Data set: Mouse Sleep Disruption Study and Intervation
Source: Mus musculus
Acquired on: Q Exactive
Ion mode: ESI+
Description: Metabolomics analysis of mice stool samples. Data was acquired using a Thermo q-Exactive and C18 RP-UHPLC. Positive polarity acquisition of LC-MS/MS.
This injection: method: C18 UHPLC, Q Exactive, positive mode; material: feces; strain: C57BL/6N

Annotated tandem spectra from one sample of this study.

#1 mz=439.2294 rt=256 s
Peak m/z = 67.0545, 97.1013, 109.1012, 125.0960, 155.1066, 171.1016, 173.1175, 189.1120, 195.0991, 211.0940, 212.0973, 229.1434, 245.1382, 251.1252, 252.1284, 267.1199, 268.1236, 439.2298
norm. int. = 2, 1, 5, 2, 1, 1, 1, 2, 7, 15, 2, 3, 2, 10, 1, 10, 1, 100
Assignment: Likely formula C21H36O8 ([M+Na]+, ion C21H36NaO8+). Confidence 0.95.
Fragment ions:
67.0545 C5H7+
97.1013 C7H13+
109.1012 C8H13+
125.0960 C8H13O+
155.1066 C9H15O2+
171.1016 C9H15O3+
173.1175 C9H17O3+
189.1120 C9H17O4+
195.0991 C9H16NaO3+
211.0940 C9H16NaO4+
229.1434 C12H21O4+
245.1382 C12H21O5+ (loss of C9H15NaO3)
251.1252 C12H20NaO4+ (loss of C9H16O4)
267.1199 C12H20NaO5+ (loss of C9H16O3)
439.2298 precursor

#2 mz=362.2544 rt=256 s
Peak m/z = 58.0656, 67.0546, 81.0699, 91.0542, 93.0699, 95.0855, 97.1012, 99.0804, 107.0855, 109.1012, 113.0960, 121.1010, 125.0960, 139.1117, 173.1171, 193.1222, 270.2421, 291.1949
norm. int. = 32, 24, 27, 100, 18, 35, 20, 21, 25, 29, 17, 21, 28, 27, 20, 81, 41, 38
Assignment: Composition C18H36NO6+; not identified further. Confidence 0.99.
Fragment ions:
67.0546 C5H7+
81.0699 C6H9+
91.0542 C7H7+
93.0699 C7H9+
95.0855 C7H11+
97.1012 C7H13+
99.0804 C6H11O+
107.0855 C8H11+
109.1012 C8H13+
113.0960 C7H13O+
121.1010 C9H13+
125.0960 C8H13O+
139.1117 C9H15O+
173.1171 C9H17O3+ (loss of C9H19NO3)
193.1222 C12H17O2+ (loss of C6H19NO4)
270.2421 C16H32NO2+ (loss of C2H4O4)
291.1949 C18H27O3+ (loss of H9NO3)

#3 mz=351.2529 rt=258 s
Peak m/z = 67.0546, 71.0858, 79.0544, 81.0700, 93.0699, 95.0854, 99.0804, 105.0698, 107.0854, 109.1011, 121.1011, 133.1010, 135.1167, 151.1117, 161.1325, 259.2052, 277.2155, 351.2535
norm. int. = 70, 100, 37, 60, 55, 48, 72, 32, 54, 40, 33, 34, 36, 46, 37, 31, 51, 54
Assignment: Composition C21H35O4+; not identified further. Confidence 1.00.
Fragment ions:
67.0546 C5H7+
71.0858 C5H11+
79.0544 C6H7+
81.0700 C6H9+
93.0699 C7H9+
95.0854 C7H11+
99.0804 C6H11O+
105.0698 C8H9+
107.0854 C8H11+
109.1011 C8H13+
121.1011 C9H13+
133.1010 C10H13+
135.1167 C10H15+
151.1117 C10H15O+
161.1325 C12H17+ (loss of C9H18O4)
259.2052 C18H27O+ (loss of C3H8O3)
277.2155 C18H29O2+ (loss of C3H6O2)
351.2535 precursor

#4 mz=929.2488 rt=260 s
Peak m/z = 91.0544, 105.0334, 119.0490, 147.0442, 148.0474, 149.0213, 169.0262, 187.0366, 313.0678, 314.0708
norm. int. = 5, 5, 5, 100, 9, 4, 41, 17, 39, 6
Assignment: Not annotated.

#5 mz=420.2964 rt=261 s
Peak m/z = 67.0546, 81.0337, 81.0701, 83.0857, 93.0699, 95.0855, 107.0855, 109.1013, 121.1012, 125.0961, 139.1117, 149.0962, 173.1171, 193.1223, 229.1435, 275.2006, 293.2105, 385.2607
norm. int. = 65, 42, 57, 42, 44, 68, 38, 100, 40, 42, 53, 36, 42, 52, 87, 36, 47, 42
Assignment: Likely formula C21H38O7 ([M+NH4]+, ion C21H42NO7+). Likely class: Fatty Acyls. Confidence 0.98.
Fragment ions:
67.0546 C5H7+
81.0337 C5H5O+
81.0701 C6H9+
83.0857 C6H11+
93.0699 C7H9+
95.0855 C7H11+
107.0855 C8H11+
109.1013 C8H13+
121.1012 C9H13+
125.0961 C8H13O+
139.1117 C9H15O+
149.0962 C10H13O+
173.1171 C9H17O3+
193.1223 C12H17O2+
229.1435 C12H21O4+ (loss of C9H21NO3)
275.2006 C18H27O2+ (loss of C3H15NO5)
293.2105 C18H29O3+ (loss of C3H13NO4)

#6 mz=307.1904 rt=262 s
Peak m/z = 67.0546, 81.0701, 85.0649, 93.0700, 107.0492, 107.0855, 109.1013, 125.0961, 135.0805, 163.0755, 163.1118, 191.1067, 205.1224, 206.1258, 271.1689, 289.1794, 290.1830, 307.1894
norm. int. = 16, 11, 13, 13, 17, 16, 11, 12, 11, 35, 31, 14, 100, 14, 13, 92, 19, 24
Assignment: Composition C18H27O4+; not identified further. Confidence 1.00.
Fragment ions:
67.0546 C5H7+
81.0701 C6H9+
85.0649 C5H9O+
93.0700 C7H9+
107.0492 C7H7O+
107.0855 C8H11+
109.1013 C8H13+ (loss of C10H14O4)
125.0961 C8H13O+ (loss of C10H14O3)
135.0805 C9H11O+ (loss of C9H16O3)
163.0755 C10H11O2+ (loss of C8H16O2)
163.1118 C11H15O+ (loss of C7H12O3)
191.1067 C12H15O2+ (loss of C6H12O2)
205.1224 C13H17O2+ (loss of C5H10O2)
271.1689 C18H23O2+ (loss of 2 H2O)
289.1794 C18H25O3+ (loss of H2O)
307.1894 precursor

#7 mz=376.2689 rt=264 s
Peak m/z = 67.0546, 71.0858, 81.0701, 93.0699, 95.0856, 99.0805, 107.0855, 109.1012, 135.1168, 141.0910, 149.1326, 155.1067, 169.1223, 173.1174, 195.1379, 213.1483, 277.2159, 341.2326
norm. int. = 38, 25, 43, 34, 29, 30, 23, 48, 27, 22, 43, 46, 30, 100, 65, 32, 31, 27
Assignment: Likely formula C19H34O6 ([M+NH4]+, ion C19H38NO6+). Confidence 0.95.
Fragment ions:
67.0546 C5H7+
71.0858 C5H11+
81.0701 C6H9+
93.0699 C7H9+
95.0856 C7H11+
99.0805 C6H11O+
107.0855 C8H11+
109.1012 C8H13+
135.1168 C10H15+
141.0910 C8H13O2+
149.1326 C11H17+
155.1067 C9H15O2+
169.1223 C10H17O2+
173.1174 C9H17O3+
195.1379 C12H19O2+ (loss of C7H19NO4)
213.1483 C12H21O3+ (loss of C7H17NO3)
277.2159 C18H29O2+ (loss of CH9NO4)
341.2326 C19H33O5+ (loss of H2O + NH3)

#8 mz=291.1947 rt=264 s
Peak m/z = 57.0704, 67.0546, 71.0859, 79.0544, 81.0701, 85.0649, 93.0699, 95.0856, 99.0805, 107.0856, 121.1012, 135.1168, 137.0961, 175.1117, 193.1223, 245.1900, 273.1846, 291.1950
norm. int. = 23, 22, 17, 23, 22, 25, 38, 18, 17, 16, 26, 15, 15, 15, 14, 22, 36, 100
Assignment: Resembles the [M+H]+ spectrum of FA 18:4 (m/z 277.2162); the precursor differs by +O -H2. Formula C18H26O3, [M+H]+. Probably CH2 oxidized to a carbonyl; the site is not known. The scaffold is a hypothesis.
Fragment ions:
57.0704 C4H9+
67.0546 C5H7+
71.0859 C5H11+
79.0544 C6H7+
81.0701 C6H9+
85.0649 C5H9O+
93.0699 C7H9+ (loss of C11H18O3)
95.0856 C7H11+ (loss of C11H16O3)
99.0805 C6H11O+ (loss of C12H16O2)
107.0856 C8H11+ (loss of C10H16O3)
121.1012 C9H13+ (loss of C9H14O3)
135.1168 C10H15+ (loss of C8H12O3)
137.0961 C9H13O+ (loss of C9H14O2)
175.1117 C12H15O+ (loss of C6H12O2)
193.1223 C12H17O2+ (loss of C6H10O)
273.1846 C18H25O2+ (loss of H2O)
291.1950 precursor
